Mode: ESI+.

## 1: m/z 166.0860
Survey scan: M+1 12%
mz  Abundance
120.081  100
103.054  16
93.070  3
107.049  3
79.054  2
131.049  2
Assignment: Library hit: Phenylalanine; C9H11NO2; [M+H]+; NC(Cc1ccccc1)C(=O)O. Class: Organic acids and derivatives / Carboxylic acids and derivatives. Retention time: 8.6 min. CE 50.
Peak assignments: 131.049 C9H7O+; 120.081 C8H10N+; 107.049 C7H7O+; 103.054 C8H7+; 93.070 C7H9+; 79.054 C6H7+

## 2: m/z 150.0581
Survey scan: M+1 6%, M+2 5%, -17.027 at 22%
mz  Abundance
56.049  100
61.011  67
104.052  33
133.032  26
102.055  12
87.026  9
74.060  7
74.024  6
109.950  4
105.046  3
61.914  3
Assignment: Level 2: Methionine | C5H11NO2S | [M+H]+ | CSCCC(N)C(=O)O Stereochemistry is not determined. Belongs to Organic acids and derivatives / Carboxylic acids and derivatives. Retention time: 8.6 min. CE 50.
Peak assignments: 133.032 C5H9O2S+; 104.052 C4H10NS+; 102.055 C4H8NO2+; 87.026 C4H7S+; 74.060 C3H8NO+; 74.024 C2H4NO2+; 61.011 C2H5S+; 56.049 C3H6N+

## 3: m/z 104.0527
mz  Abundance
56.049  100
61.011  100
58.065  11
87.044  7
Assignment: Composition C4H10NS+; not identified further. Possibly formed in the source. Confidence 1.00. Retention time: 8.6 min. CE 50.
Peak assignments: 61.011 C2H5S+; 58.065 C3H8N+; 56.049 C3H6N+

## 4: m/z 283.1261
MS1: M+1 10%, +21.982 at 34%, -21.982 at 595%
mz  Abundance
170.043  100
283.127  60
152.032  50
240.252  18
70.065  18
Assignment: Ion C11H20N2NaO5+, likely [M+Na]+ of C11H20N2O5; structure open. Likely class: Carboxylic acids and derivatives. Confidence 0.99. Retention time: 8.6 min. CE 50.
Peak assignments: 283.127 precursor; 170.043 C5H9NNaO4+; 152.032 C5H7NNaO3+; 70.065 C4H8N+
Structure candidates for C11H20N2O5 [M+Na]+, most likely first: Isoleucylglutamate, CCC(C)C(N)C(=O)NC(CCC(=O)O)C(=O)O 5%; Glu-Leu, CC(C)CC(NC(=O)C(N)CCC(=O)O)C(=O)O 4%; Leu-Glu, CC(C)CC(N)C(=O)NC(CCC(=O)O)C(=O)O 3%; other 88%

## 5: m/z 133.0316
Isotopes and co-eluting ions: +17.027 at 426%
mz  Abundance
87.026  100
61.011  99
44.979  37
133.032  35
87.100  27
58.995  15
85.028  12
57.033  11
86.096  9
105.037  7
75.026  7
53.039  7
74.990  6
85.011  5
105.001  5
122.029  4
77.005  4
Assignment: Composition C5H9O2S+; not identified further. Possibly formed in the source. Confidence 1.00. Retention time: 8.6 min. CE 50.
Peak assignments: 133.032 precursor; 105.037 C4H9OS+; 105.001 C3H5O2S+; 87.026 C4H7S+; 85.028 C4H5O2+; 85.011 C4H5S+; 75.026 C3H7S+; 74.990 C2H3OS+; 61.011 C2H5S+; 58.995 C2H3S+; 57.033 C3H5O+; 53.039 C4H5+; 44.979 CHS+

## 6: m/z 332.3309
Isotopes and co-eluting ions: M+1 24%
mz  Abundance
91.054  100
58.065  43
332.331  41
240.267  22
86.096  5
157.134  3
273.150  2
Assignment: Benzyl-dimethyl-tetradecylammonium, CCCCCCCCCCCCCC[N+](C)(C)Cc1ccccc1 or a close isomer (C23H42N, [M]+). Likely class: Benzene and substituted derivatives. Confidence 0.96. Retention time: 8.6 min. CE 50.
Peak assignments: 332.331 precursor; 240.267 C16H34N+; 91.054 C7H7+; 86.096 C5H12N+; 58.065 C3H8N+
Structure candidates for C23H42N [M]+, most likely first: Benzyl-dimethyl-tetradecylammonium, CCCCCCCCCCCCCC[N+](C)(C)Cc1ccccc1 96%; other 4%

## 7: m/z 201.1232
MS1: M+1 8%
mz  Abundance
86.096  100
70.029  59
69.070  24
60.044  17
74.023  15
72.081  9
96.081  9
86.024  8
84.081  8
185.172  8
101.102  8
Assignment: Composition C9H17N2O3+; not identified further. Possibly formed in the source. Confidence 1.00. Retention time: 8.6 min. CE 50.
Peak assignments: 96.081 C6H10N+; 86.096 C5H12N+; 86.024 C3H4NO2+; 84.081 C5H10N+; 74.023 C2H4NO2+; 72.081 C4H10N+; 70.029 C3H4NO+; 69.070 C5H9+; 60.044 C2H6NO+

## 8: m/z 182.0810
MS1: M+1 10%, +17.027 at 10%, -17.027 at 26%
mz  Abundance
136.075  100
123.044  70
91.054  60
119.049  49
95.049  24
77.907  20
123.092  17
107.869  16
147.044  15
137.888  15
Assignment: [M+H]+ of Tyrosine (C9H11NO3); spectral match. NC(Cc1ccc(O)cc1)C(=O)O. Belongs to Organic acids and derivatives / Carboxylic acids and derivatives. Retention time: 8.6 min. CE 50.
Peak assignments: 147.044 C9H7O2+; 136.075 C8H10NO+ tyrosine immonium; 123.044 C7H7O2+; 119.049 C8H7O+; 95.049 C6H7O+; 91.054 C7H7+ benzyl/tropylium

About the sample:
Source: Escherichia coli
MS platform: Thermo Orbitrap Exploris 240
Run details: dose: 4x MIC; time: 2 h; strain: clinical isolate; material: culture supernatant; timepoint: 2h; sample source: E coli bacteria medium supernatant
Study: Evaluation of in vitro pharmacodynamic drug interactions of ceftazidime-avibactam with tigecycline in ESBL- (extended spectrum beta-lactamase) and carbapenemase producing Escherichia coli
